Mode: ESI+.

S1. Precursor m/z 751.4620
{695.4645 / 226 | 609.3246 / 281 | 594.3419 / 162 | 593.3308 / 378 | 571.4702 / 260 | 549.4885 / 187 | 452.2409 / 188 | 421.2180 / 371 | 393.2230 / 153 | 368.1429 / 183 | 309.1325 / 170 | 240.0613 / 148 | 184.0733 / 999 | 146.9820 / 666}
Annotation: No annotation. Observed at 9.5 min.

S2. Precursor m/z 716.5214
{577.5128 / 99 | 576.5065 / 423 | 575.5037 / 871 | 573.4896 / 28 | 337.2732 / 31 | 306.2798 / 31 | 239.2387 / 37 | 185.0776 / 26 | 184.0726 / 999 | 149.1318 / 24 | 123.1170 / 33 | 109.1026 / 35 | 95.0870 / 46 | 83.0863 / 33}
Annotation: Ion formula C39H75NO8P+; adduct and structure open. Class: Glycerophospholipids. Observed at 9.5 min.
Assigned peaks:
  575.5037 C37H67O4+

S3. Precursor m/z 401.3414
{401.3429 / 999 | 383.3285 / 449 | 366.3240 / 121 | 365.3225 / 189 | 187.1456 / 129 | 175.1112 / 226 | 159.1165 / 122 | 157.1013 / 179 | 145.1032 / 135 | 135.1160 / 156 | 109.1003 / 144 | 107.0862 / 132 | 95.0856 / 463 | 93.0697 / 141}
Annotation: C27H45O2+; most likely C27H44O2 as [M+H]+. No structure assigned. Class: Steroids and steroid derivatives. Observed at 9.6 min.
Assigned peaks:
  401.3429 C27H45O2+ precursor
  365.3225 C27H41+
  175.1112 C12H15O+
  159.1165 C12H15+
  157.1013 C12H13+
  135.1160 C10H15+
  109.1003 C8H13+
  107.0862 C8H11+
  95.0856 C7H11+
  93.0697 C7H9+
Chance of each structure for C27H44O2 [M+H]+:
  7-Oxocholesterol, CC(C)CCCC(C)C1CCC2C3C(=O)C=C4CC(O)CCC4(C)C3CCC12C (0.38)
  alfacalcidol, C=C1C(=CC=C2CCCC3(C)C2CCC3C(C)CCCC(C)C)CC(O)CC1O (0.13)
  CC(C)CCCC(C)C1CCC2C3CCC45OC4C(=O)CCC5(C)C3CCC12C (0.05)
  something else (0.44)

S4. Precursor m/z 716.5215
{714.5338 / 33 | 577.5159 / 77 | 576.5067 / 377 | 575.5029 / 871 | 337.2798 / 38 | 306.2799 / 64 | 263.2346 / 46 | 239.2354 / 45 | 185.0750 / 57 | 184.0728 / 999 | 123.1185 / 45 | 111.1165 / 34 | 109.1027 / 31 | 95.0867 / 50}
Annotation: Ion formula C39H75NO8P+; adduct and structure open. Class: Glycerophospholipids. Observed at 9.6 min.
Assigned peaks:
  577.5159 C37H69O4+
  575.5029 C37H67O4+
  306.2799 C20H36NO+

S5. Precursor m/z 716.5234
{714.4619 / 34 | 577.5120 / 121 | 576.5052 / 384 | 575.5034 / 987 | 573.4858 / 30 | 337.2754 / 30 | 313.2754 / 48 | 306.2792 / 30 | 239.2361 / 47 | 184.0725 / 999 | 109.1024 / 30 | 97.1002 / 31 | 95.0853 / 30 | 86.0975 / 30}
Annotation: Ion formula C39H75NO8P+; adduct and structure open. Observed at 9.6 min.
Assigned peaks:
  575.5034 C37H67O4+
  313.2754 C19H37O3+
  239.2361 C16H31O+

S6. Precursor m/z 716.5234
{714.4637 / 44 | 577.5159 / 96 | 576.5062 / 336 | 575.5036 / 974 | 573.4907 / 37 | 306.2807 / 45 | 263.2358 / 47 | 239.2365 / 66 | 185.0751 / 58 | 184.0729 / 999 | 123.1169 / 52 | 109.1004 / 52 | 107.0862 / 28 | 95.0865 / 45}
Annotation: Ion formula C39H75NO8P+; adduct and structure open. Observed at 9.6 min.
Assigned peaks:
  577.5159 C37H69O4+
  575.5036 C37H67O4+
  306.2807 C20H36NO+
  263.2358 C18H31O+
  239.2365 C16H31O+
  123.1169 C9H15+
  109.1004 C8H13+
  95.0865 C7H11+

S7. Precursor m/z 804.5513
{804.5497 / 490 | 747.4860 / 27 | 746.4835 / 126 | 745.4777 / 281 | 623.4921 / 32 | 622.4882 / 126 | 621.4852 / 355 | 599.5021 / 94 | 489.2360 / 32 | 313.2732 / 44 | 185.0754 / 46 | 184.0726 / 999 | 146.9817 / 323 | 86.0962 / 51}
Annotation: Ion formula C44H80NNaO8P+; adduct and structure open. Class: Glycerophospholipids. Observed at 9.7 min.
Assigned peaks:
  804.5497 C44H80NNaO8P+ precursor
  745.4777 C41H71NaO8P+
  313.2732 C19H37O3+
  146.9817 C2H5NaO4P+
  86.0962 C5H12N+

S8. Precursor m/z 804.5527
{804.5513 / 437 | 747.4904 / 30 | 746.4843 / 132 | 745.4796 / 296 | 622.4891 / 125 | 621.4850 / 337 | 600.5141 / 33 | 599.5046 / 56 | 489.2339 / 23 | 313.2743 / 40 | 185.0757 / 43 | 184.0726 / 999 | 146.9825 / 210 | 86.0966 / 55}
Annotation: Ion formula C44H80NNaO8P+; adduct and structure open. Class: Glycerophospholipids. Observed at 9.7 min.
Assigned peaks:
  804.5513 C44H80NNaO8P+ precursor
  745.4796 C41H71NaO8P+
  146.9825 C2H5NaO4P+
  86.0966 C5H12N+

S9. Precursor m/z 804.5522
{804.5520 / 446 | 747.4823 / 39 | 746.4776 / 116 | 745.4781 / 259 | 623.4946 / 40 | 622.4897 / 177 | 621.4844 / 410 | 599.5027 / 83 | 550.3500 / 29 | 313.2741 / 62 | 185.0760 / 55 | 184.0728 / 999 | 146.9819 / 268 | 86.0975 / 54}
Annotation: Ion formula C44H80NNaO8P+; adduct and structure open. Class: Glycerophospholipids. Observed at 9.8 min.
Assigned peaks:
  804.5520 C44H80NNaO8P+ precursor
  746.4776 C40H70NNaO8P+
  745.4781 C41H71NaO8P+
  313.2741 C19H37O3+
  146.9819 C2H5NaO4P+

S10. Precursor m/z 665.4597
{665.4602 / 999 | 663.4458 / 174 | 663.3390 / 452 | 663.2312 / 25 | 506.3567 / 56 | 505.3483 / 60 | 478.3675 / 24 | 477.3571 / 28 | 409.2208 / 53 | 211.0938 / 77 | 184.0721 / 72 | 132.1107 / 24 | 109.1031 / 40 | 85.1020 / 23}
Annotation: No annotation. Observed at 9.8 min.

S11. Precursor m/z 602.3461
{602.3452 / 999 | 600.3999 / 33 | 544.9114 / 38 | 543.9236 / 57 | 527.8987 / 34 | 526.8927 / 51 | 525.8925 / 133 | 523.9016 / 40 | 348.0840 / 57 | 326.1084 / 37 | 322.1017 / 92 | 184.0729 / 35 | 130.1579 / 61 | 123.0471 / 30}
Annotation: Unassigned. Observed at 9.8 min.

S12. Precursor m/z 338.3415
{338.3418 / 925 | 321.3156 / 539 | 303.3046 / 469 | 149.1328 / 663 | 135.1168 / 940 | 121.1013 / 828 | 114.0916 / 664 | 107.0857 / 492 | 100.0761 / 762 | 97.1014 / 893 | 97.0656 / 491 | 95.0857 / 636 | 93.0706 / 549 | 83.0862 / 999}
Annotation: Ion formula C22H44NO+; adduct and structure open. Class: Fatty Acyls. Observed at 9.9 min.
Assigned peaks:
  338.3418 C22H44NO+ precursor
  321.3156 C22H41O+
  303.3046 C22H39+
  149.1328 C11H17+
  135.1168 C10H15+
  121.1013 C9H13+
  114.0916 C6H12NO+
  107.0857 C8H11+
  100.0761 C5H10NO+
  97.1014 C7H13+
  97.0656 C6H9O+
  95.0857 C7H11+
  93.0706 C7H9+
  83.0862 C6H11+

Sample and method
MS platform: impact
Study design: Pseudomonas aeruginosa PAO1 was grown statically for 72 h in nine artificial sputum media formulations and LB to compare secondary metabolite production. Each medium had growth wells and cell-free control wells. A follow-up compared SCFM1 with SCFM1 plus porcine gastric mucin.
Run type: medium control
Medium: Soothill artificial sputum medium
Time: 72 h
Setting: static 24-well plate, 37 C
Dataset: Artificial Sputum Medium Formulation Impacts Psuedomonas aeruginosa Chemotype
